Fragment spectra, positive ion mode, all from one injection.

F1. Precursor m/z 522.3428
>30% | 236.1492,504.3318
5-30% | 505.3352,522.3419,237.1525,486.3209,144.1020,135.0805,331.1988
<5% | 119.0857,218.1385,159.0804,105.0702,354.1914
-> Tentative composition C29H48NO7+. This ion alone may not settle the call. Elutes at 4.3 min.

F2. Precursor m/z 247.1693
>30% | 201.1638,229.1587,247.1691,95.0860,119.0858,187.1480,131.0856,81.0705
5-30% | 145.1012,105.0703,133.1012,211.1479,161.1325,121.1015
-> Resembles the [M+H-H2O]+ spectrum of ilicic acid (C=C(C(=O)O)C1CCC2(C)CCCC(C)(O)C2C1, m/z 235.1693); the precursor differs by +C. Ion formula C16H23O2+. The scaffold is a hypothesis. Elutes at 4.3 min.

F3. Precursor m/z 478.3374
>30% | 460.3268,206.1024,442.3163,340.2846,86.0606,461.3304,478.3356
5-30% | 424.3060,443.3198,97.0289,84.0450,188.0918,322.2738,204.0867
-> Main product ions: 460.3268 C24H46NO7+, 206.1024 C8H16NO5+. C24H48NO8+; most likely C24H47NO8 as [M+H]+. No structure assigned. Elutes at 4.3 min.

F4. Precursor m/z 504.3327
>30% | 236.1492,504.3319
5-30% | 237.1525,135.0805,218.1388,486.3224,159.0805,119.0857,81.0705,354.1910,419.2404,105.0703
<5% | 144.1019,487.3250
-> Ion formula C29H46NO6+; adduct and structure open. Elutes at 4.4 min.

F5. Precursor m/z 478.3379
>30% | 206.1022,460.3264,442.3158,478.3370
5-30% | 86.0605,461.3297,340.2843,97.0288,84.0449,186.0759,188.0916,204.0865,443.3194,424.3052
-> Fragment formulas: 460.3264 C24H46NO7+, 442.3158 C24H44NO6+, 206.1022 C8H16NO5+, 86.0605 C4H8NO+. C24H48NO8+; most likely C24H47NO8 as [M+H]+. No structure assigned. Elutes at 4.5 min.

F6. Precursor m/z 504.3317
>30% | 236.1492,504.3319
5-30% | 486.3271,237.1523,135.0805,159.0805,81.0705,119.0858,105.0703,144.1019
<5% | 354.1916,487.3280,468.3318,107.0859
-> Ion formula C29H46NO6+; adduct and structure open. Elutes at 4.5 min.

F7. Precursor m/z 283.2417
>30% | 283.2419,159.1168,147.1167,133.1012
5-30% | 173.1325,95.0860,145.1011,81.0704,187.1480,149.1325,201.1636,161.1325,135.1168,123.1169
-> Ion formula C21H31+; adduct and structure open. Elutes at 4.6 min.
Structure candidates for C21H34O2 [M+H-2H2O]+, most likely first: C=CC1CCC2C3C(O)CC4CC(O)CCC4(C)C3CCC12C 0.08; C=CC1CCC2C3CCC4CC(O)CCC4(C)C3CC(O)C12C 0.08; something else 0.84

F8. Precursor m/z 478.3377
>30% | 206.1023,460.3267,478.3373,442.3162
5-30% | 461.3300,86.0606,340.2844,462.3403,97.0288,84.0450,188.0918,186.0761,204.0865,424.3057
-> C24H48NO8+; most likely C24H47NO8 as [M+H]+. No structure assigned. Elutes at 4.6 min.

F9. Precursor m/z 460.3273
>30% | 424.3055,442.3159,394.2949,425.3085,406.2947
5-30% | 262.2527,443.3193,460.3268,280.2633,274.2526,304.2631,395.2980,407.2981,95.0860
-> Assigned ions: 442.3159 C24H44NO6+, 424.3055 C24H42NO5+. Ion formula C24H46NO7+; adduct and structure open. Elutes at 4.7 min.

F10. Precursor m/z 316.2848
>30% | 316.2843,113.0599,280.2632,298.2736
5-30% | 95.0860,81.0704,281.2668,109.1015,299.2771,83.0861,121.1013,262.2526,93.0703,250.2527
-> Ion formula C18H38NO3+; adduct and structure open. Elutes at 4.7 min.

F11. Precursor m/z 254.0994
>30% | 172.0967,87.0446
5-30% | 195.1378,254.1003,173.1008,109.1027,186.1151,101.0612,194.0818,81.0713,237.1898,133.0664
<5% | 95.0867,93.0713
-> C10H17NNaO5+; most likely C10H17NO5 as [M+Na]+. No structure assigned. This ion alone may not settle the call. Elutes at 4.7 min.

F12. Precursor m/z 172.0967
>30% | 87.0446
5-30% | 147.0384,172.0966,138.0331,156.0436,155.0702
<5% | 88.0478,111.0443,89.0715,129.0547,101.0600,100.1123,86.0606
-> Ion formula C8H14NO3+; adduct and structure open. Elutes at 4.8 min.

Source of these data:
Organism: Zea mays
Instrument: Q-Exactive
Sample: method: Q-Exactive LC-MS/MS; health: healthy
Data set: 3D-Maize I
